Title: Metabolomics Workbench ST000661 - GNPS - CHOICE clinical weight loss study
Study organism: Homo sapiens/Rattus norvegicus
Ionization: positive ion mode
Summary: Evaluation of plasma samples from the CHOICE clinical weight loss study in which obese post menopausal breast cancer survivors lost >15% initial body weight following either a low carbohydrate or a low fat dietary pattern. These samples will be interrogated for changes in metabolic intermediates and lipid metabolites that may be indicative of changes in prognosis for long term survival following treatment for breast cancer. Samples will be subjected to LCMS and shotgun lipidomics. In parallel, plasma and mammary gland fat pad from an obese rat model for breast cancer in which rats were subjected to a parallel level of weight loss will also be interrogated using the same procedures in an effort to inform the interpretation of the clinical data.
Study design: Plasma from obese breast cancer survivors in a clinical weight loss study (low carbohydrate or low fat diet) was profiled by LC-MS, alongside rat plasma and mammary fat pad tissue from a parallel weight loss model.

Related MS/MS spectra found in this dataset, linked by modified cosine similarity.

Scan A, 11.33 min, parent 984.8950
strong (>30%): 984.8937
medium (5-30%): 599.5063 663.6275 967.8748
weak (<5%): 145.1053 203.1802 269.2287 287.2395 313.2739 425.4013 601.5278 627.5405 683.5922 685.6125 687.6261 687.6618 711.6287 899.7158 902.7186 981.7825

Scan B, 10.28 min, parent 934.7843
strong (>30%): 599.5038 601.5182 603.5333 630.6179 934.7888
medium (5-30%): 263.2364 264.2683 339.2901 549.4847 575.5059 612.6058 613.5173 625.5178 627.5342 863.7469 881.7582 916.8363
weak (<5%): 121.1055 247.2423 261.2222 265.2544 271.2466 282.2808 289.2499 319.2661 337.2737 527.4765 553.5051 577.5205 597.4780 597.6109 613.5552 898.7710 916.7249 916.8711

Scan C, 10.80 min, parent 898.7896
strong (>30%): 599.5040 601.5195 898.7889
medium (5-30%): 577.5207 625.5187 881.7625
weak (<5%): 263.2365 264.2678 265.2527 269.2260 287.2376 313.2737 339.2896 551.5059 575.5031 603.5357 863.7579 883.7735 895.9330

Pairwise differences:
B vs C: delta m/z 35.9947, +C3
A vs C: delta m/z 86.1053, +C6H14

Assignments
C: [M+NH4]+ of TG 54:5, C57H100O6 (rule-based lipid annotation).
B: Ion formula C60H104NO6+; adduct and structure open. Class: Glycerolipids.
A: Fragment formulas: 967.8748 C63H115O6+, 663.6275 C43H83O4+, 599.5063 C39H67O4+. triacylglycerol; TG 60:4; C63H114O6; [M+NH4]+.
